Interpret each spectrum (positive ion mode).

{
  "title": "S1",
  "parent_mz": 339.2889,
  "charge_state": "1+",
  "msms": [[55.055, 37, "C4H7+"], [57.034, 25, "C3H5O+"], [57.070, 32, "C4H9+"], [67.055, 36, "C5H7+"], [69.070, 76, "C5H9+"], [71.049, 3, "C4H7O+"], [71.086, 17, "C5H11+"], [79.054, 13, "C6H7+"], [81.070, 58, "C6H9+"], [83.049, 3, "C5H7O+"], [83.086, 64, "C6H11+"], [85.065, 4, "C5H9O+"], [85.101, 10, "C6H13+"], [93.070, 21, "C7H9+"], [95.085, 66, "C7H11+"], [96.089, 3], [97.065, 10, "C6H9O+"], [97.101, 51, "C7H13+"], [99.080, 3, "C6H11O+"], [107.085, 19, "C8H11+"], [109.101, 36, "C8H13+"], [111.080, 8, "C7H11O+"], [111.117, 16, "C8H15+"], [121.101, 36, "C9H13+"], [123.117, 12, "C9H15+"], [125.096, 5, "C8H13O+"], [135.117, 30, "C10H15+"], [137.133, 6, "C10H17+"], [139.111, 5, "C9H15O+"], [149.132, 14, "C11H17+ (loss of C10H22O3)"], [151.148, 4, "C11H19+ (loss of C10H20O3)"], [163.148, 8, "C12H19+ (loss of C9H20O3)"], [165.164, 3], [247.242, 10, "C18H31+ (loss of C3H8O3)"], [265.253, 18, "C18H33O+ (loss of C3H6O2)"], [339.289, 100, "precursor"]]
}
The ion is C21H39O3+. Class: Glycerolipids. Estimated probability 1.00. RT 6.3 min.

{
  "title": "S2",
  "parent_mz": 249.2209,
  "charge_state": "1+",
  "msms": [[55.055, 21, "C4H7+ (loss of C13H22O)"], [67.054, 21, "C5H7+ (loss of C12H22O)"], [69.070, 12, "C5H9+ (loss of C12H20O)"], [73.065, 9, "C4H9O+ (loss of C13H20)"], [79.055, 14, "C6H7+ (loss of C11H22O)"], [81.070, 32, "C6H9+ (loss of C11H20O)"], [83.049, 6, "C5H7O+ (loss of C12H22)"], [93.070, 36, "C7H9+ (loss of C10H20O)"], [95.049, 10, "C6H7O+ (loss of C11H22)"], [95.085, 35, "C7H11+ (loss of C10H18O)"], [97.065, 36, "C6H9O+ (loss of C11H20)"], [97.101, 16, "C7H13+ (loss of C10H16O)"], [105.070, 15, "C8H9+ (loss of C9H20O)"], [107.086, 22, "C8H11+ (loss of C9H18O)"], [109.065, 9, "C7H9O+ (loss of C10H20)"], [109.101, 16, "C8H13+ (loss of C9H16O)"], [119.086, 22, "C9H11+ (loss of C8H18O)"], [121.101, 30, "C9H13+ (loss of C8H16O)"], [123.117, 13, "C9H15+ (loss of C8H14O)"], [133.101, 17, "C10H13+ (loss of C7H16O)"], [135.117, 16, "C10H15+ (loss of C7H14O)"], [137.096, 9, "C9H13O+ (loss of C8H16)"], [147.117, 13, "C11H15+ (loss of C6H14O)"], [149.133, 10, "C11H17+ (loss of C6H12O)"], [151.112, 10, "C10H15O+ (loss of C7H14)"], [153.127, 11, "C10H17O+ (loss of C7H12)"], [161.132, 15, "C12H17+ (loss of C5H12O)"], [165.127, 18, "C11H17O+ (loss of C6H12)"], [175.148, 14, "C13H19+ (loss of C4H10O)"], [177.163, 12, "C13H21+ (loss of C4H8O)"], [179.143, 16, "C12H19O+ (loss of C5H10)"], [185.048, 34], [203.058, 23], [227.095, 15], [231.210, 45, "C17H27+ (loss of H2O)"], [249.221, 100, "precursor"]]
}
The ion is C17H29O+. Estimated probability 0.99. RT 6.3 min.

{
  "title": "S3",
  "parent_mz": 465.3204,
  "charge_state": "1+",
  "msms": [[55.055, 27, "C4H7+"], [67.055, 38, "C5H7+"], [69.034, 9, "C4H5O+"], [69.070, 13, "C5H9+"], [71.086, 12, "C5H11+"], [79.055, 12, "C6H7+"], [81.070, 41, "C6H9+"], [83.086, 17, "C6H11+"], [91.054, 11, "C7H7+"], [93.070, 25, "C7H9+"], [95.086, 59, "C7H11+"], [97.101, 62, "C7H13+"], [99.080, 9, "C6H11O+"], [105.070, 13, "C8H9+"], [107.086, 31, "C8H11+"], [109.101, 21, "C8H13+"], [119.086, 14, "C9H11+"], [123.080, 85, "C8H11O+"], [125.096, 87, "C8H13O+"], [133.101, 12, "C10H13+"], [135.080, 9, "C9H11O+"], [135.117, 9, "C10H15+"], [147.117, 9, "C11H15+"], [149.097, 28, "C10H13O+"], [171.117, 12, "C13H15+"], [189.112, 14, "C9H17O4+"], [277.217, 14, "C18H29O2+ (loss of C9H16O4)"], [287.202, 11, "C19H27O2+ (loss of C8H18O4)"], [291.233, 9, "C19H31O2+ (loss of C8H14O4)"], [393.277, 9, "C27H37O2+ (loss of H8O4)"], [401.307, 46], [411.291, 31, "C27H39O3+ (loss of 3 H2O)"], [419.316, 27, "C26H43O4+ (loss of CH2O2)"], [429.301, 100, "C27H41O4+ (loss of 2 H2O)"], [447.308, 95], [465.321, 56, "precursor"]]
}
The ion is C27H45O6+. Estimated probability 0.97. RT 6.1 min.

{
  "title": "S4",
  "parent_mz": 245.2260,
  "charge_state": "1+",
  "msms": [[55.055, 4, "C4H7+ (loss of C14H22)"], [57.070, 5, "C4H9+ (loss of C14H20)"], [67.055, 16, "C5H7+ (loss of C13H22)"], [69.070, 9, "C5H9+ (loss of C13H20)"], [71.086, 3, "C5H11+ (loss of C13H18)"], [79.054, 11, "C6H7+ (loss of C12H22)"], [81.070, 18, "C6H9+ (loss of C12H20)"], [83.086, 6, "C6H11+ (loss of C12H18)"], [91.054, 13, "C7H7+ (loss of C11H22)"], [93.070, 17, "C7H9+ (loss of C11H20)"], [95.085, 23, "C7H11+ (loss of C11H18)"], [97.101, 6, "C7H13+ (loss of C11H16)"], [105.070, 11, "C8H9+ (loss of C10H20)"], [107.086, 14, "C8H11+ (loss of C10H18)"], [109.101, 11, "C8H13+ (loss of C10H16)"], [119.085, 19, "C9H11+ (loss of C9H18)"], [121.101, 26, "C9H13+ (loss of C9H16)"], [123.117, 7, "C9H15+ (loss of C9H14)"], [125.096, 6], [133.101, 30, "C10H13+ (loss of C8H16)"], [135.117, 12, "C10H15+ (loss of C8H14)"], [137.132, 3, "C10H17+ (loss of C8H12)"], [147.117, 26, "C11H15+ (loss of C7H14)"], [149.133, 13, "C11H17+ (loss of C7H12)"], [151.148, 3, "C11H19+ (loss of C7H10)"], [159.117, 2, "C12H15+ (loss of C6H14)"], [161.132, 38, "C12H17+ (loss of C6H12)"], [162.136, 3], [163.148, 16, "C12H19+ (loss of C6H10)"], [175.148, 20, "C13H19+ (loss of C5H10)"], [177.164, 3, "C13H21+ (loss of C5H8)"], [189.112, 4], [189.163, 10, "C14H21+ (loss of C4H8)"], [203.179, 4, "C15H23+ (loss of C3H6)"], [204.109, 2], [245.226, 100, "precursor"]]
}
The ion is C18H29+. Estimated probability 1.00. RT 6.1 min.

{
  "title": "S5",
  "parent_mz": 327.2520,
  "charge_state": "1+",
  "msms": [[55.018, 10, "C3H3O+"], [55.055, 14, "C4H7+"], [57.070, 7, "C4H9+"], [67.054, 13, "C5H7+"], [69.070, 26, "C5H9+"], [71.049, 13, "C4H7O+"], [71.086, 3], [79.054, 11, "C6H7+"], [81.070, 23, "C6H9+"], [83.085, 7, "C6H11+"], [91.054, 4, "C7H7+"], [93.070, 12, "C7H9+"], [95.085, 100, "C7H11+"], [97.065, 4, "C6H9O+"], [97.101, 15, "C7H13+"], [99.080, 4, "C6H11O+"], [105.070, 3], [107.085, 4, "C8H11+"], [109.101, 23, "C8H13+"], [119.085, 7, "C9H11+"], [123.080, 29, "C8H11O+"], [123.117, 4, "C9H15+"], [129.127, 3], [133.101, 4], [137.096, 9, "C9H13O+ (loss of C10H22O3)"], [139.111, 29, "C9H15O+ (loss of C10H20O3)"], [141.091, 24, "C8H13O2+ (loss of C11H22O2)"], [147.117, 4], [151.111, 3], [155.107, 7, "C9H15O2+ (loss of C10H20O2)"], [159.102, 28, "C8H15O3+ (loss of C11H20O)"], [165.091, 4], [173.117, 11, "C9H17O3+ (loss of C10H18O)"], [277.216, 12, "C18H29O2+ (loss of CH6O2)"], [291.195, 7]]
}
C19H35O4+; most likely C19H34O4 as [M+H]+. No structure assigned. Estimated probability 0.82. RT 6.3 min.

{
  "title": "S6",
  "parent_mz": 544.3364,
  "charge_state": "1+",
  "msms": [[55.055, 3], [57.034, 4], [57.070, 4], [67.054, 4, "C5H7+"], [69.070, 9, "C5H9+"], [81.070, 7, "C6H9+"], [83.086, 9, "C6H11+"], [86.096, 37, "C5H12N+"], [95.085, 8, "C7H11+"], [97.101, 6, "C7H13+"], [104.107, 5, "C5H14NO+"], [109.101, 4], [121.101, 6, "C9H13+"], [135.117, 4, "C10H15+"], [146.982, 100, "C2H5NaO4P+"], [339.289, 29, "C21H39O3+"], [485.263, 30, "C23H43NaO7P+ (loss of C3H9N)"], [544.338, 10, "precursor"]]
}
Lipid LPC 18:1 (C26H52NO7P, [M+Na]+); chains and positions are not fixed. Estimated probability 0.91. RT 6.3 min.

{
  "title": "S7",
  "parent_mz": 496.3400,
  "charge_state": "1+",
  "msms": [[60.081, 6, "C3H10N+"], [86.096, 24, "C5H12N+"], [104.107, 93, "C5H14NO+"], [125.000, 8, "C2H6O4P+"], [184.073, 100, "C5H15NO4P+"], [478.329, 3], [496.339, 6, "precursor"]]
}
[M+H]+ of LPC 16:0, C24H50NO7P (rule-based lipid annotation). RT 6.2 min.

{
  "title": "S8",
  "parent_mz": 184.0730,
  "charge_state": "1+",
  "msms": [[60.081, 13, "C3H10N+ (loss of C2H5O4P)"], [71.073, 2], [81.070, 2], [86.096, 64, "C5H12N+ (loss of H3PO4)"], [98.984, 3], [125.000, 41, "C2H6O4P+ (loss of C3H9N)"], [184.073, 100, "precursor"]]
}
The ion is C5H15NO4P+. Estimated probability 1.00. RT 6.2 min.

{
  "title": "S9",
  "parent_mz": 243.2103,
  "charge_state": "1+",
  "msms": [[55.055, 1, "C4H7+ (loss of C14H20)"], [57.070, 2, "C4H9+ (loss of C14H18)"], [67.054, 4, "C5H7+ (loss of C13H20)"], [69.070, 2, "C5H9+ (loss of C13H18)"], [71.086, 1, "C5H11+ (loss of C13H16)"], [79.054, 3, "C6H7+ (loss of C12H20)"], [81.070, 7, "C6H9+ (loss of C12H18)"], [83.086, 2, "C6H11+ (loss of C12H16)"], [91.054, 5, "C7H7+ (loss of C11H20)"], [93.070, 5, "C7H9+ (loss of C11H18)"], [95.085, 6, "C7H11+ (loss of C11H16)"], [105.070, 7, "C8H9+ (loss of C10H18)"], [107.085, 5, "C8H11+ (loss of C10H16)"], [109.101, 5, "C8H13+ (loss of C10H14)"], [117.070, 6, "C9H9+ (loss of C9H18)"], [119.085, 8, "C9H11+ (loss of C9H16)"], [121.101, 9, "C9H13+ (loss of C9H14)"], [123.117, 3, "C9H15+ (loss of C9H12)"], [131.085, 22, "C10H11+ (loss of C8H16)"], [132.089, 1], [133.101, 8, "C10H13+ (loss of C8H14)"], [135.117, 5, "C10H15+ (loss of C8H12)"], [145.101, 19, "C11H13+ (loss of C7H14)"], [147.117, 9, "C11H15+ (loss of C7H12)"], [149.133, 3, "C11H17+ (loss of C7H10)"], [159.117, 17, "C12H15+ (loss of C6H12)"], [161.132, 12, "C12H17+ (loss of C6H10)"], [163.148, 1, "C12H19+ (loss of C6H8)"], [171.117, 2, "C13H15+ (loss of C5H12)"], [173.132, 22, "C13H17+ (loss of C5H10)"], [174.136, 1], [175.148, 2, "C13H19+ (loss of C5H8)"], [187.148, 15, "C14H19+ (loss of C4H8)"], [201.163, 7, "C15H21+ (loss of C3H6)"], [215.180, 3, "C16H23+ (loss of C2H4)"], [243.210, 100, "precursor"]]
}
The ion is C18H27+. Estimated probability 1.00. RT 6.3 min.

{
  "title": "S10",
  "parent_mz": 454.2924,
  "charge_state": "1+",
  "msms": [[55.055, 4, "C4H7+"], [57.034, 5, "C3H5O+"], [57.070, 18, "C4H9+"], [67.054, 6, "C5H7+"], [69.070, 6, "C5H9+"], [71.086, 15, "C5H11+"], [81.070, 9, "C6H9+"], [83.086, 7, "C6H11+"], [85.101, 8, "C6H13+"], [93.070, 5, "C7H9+"], [95.086, 13, "C7H11+"], [97.101, 5, "C7H13+"], [109.101, 11, "C8H13+"], [121.101, 3], [135.117, 4, "C10H15+"], [163.111, 3], [239.236, 4], [257.247, 5, "C16H33O2+ (loss of C5H12NO5P)"], [282.279, 4], [313.273, 100, "C19H37O3+ (loss of C2H8NO4P)"], [314.276, 8]]
}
Lipid: LPE 16:0 (C21H44NO7P, [M+H]+). RT 6.1 min.

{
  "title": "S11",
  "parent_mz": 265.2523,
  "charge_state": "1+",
  "msms": [[55.055, 30, "C4H7+"], [57.070, 25, "C4H9+"], [67.055, 50, "C5H7+ (loss of C13H26O)"], [69.070, 72, "C5H9+ (loss of C13H24O)"], [71.049, 5, "C4H7O+ (loss of C14H26)"], [71.086, 18, "C5H11+ (loss of C13H22O)"], [79.054, 20, "C6H7+ (loss of C12H26O)"], [81.070, 87, "C6H9+ (loss of C12H24O)"], [83.086, 62, "C6H11+ (loss of C12H22O)"], [85.065, 7, "C5H9O+ (loss of C13H24)"], [85.101, 11, "C6H13+ (loss of C12H20O)"], [93.070, 37, "C7H9+ (loss of C11H24O)"], [95.085, 95, "C7H11+ (loss of C11H22O)"], [97.065, 28, "C6H9O+ (loss of C12H24)"], [97.101, 55, "C7H13+ (loss of C11H20O)"], [99.080, 6, "C6H11O+ (loss of C12H22)"], [107.085, 37, "C8H11+ (loss of C10H22O)"], [109.101, 56, "C8H13+ (loss of C10H20O)"], [111.080, 19, "C7H11O+ (loss of C11H22)"], [111.117, 23, "C8H15+ (loss of C10H18O)"], [113.096, 5, "C7H13O+ (loss of C11H20)"], [121.101, 88, "C9H13+ (loss of C9H20O)"], [122.104, 4], [123.116, 20, "C9H15+ (loss of C9H18O)"], [125.096, 6, "C8H13O+ (loss of C10H20)"], [135.117, 78, "C10H15+ (loss of C8H18O)"], [137.132, 11, "C10H17+ (loss of C8H16O)"], [149.133, 35, "C11H17+ (loss of C7H16O)"], [151.148, 10, "C11H19+ (loss of C7H14O)"], [163.148, 14, "C12H19+ (loss of C6H14O)"], [165.163, 10, "C12H21+ (loss of C6H12O)"], [177.164, 5, "C13H21+ (loss of C5H12O)"], [191.069, 6], [209.081, 17], [247.242, 52, "C18H31+ (loss of H2O)"], [265.252, 100, "precursor"]]
}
The ion is C18H33O+. Class: Fatty Acyls. Estimated probability 1.00. RT 6.3 min.

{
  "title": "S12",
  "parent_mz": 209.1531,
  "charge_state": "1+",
  "msms": [[67.055, 73, "C5H7+ (loss of C8H14O2)"], [69.070, 4, "C5H9+ (loss of C8H12O2)"], [70.065, 4], [79.054, 13, "C6H7+ (loss of C7H14O2)"], [81.070, 100, "C6H9+ (loss of C7H12O2)"], [83.049, 4], [83.086, 4], [91.054, 5, "C7H7+ (loss of C6H14O2)"], [93.070, 24, "C7H9+ (loss of C6H12O2)"], [95.085, 95, "C7H11+ (loss of C6H10O2)"], [97.065, 4, "C6H9O+ (loss of C7H12O)"], [105.070, 5, "C8H9+ (loss of C5H12O2)"], [107.085, 29, "C8H11+ (loss of C5H10O2)"], [109.065, 5, "C7H9O+ (loss of C6H12O)"], [109.101, 20, "C8H13+ (loss of C5H8O2)"], [117.070, 4], [119.085, 5, "C9H11+ (loss of C4H10O2)"], [121.101, 8, "C9H13+ (loss of C4H8O2)"], [131.086, 19, "C10H11+ (loss of C3H10O2)"], [135.081, 5, "C9H11O+ (loss of C4H10O)"], [139.075, 8, "C8H11O2+ (loss of C5H10)"], [145.101, 6, "C11H13+ (loss of C2H8O2)"], [147.117, 11, "C11H15+ (loss of C2H6O2)"], [149.096, 5, "C10H13O+ (loss of C3H8O)"], [149.132, 28, "C11H17+ (loss of C2H4O2)"], [163.148, 7, "C12H19+ (loss of CH2O2)"], [173.132, 27, "C13H17+ (loss of 2 H2O)"], [181.096, 4], [191.143, 12, "C13H19O+ (loss of H2O)"], [209.153, 25, "precursor"]]
}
The ion is C13H21O2+. Estimated probability 1.00. RT 6.3 min.

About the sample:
Source given for the study: C57BL/6N
Acquired on: Q Exactive
Time: post stress
Material: control food
Latitude and longitude as deposited: 42.06 N, 87.67 W
Method: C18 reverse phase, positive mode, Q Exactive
Extract: methanol-water (1:1)
Study: ONR Primary - Stool
MassIVE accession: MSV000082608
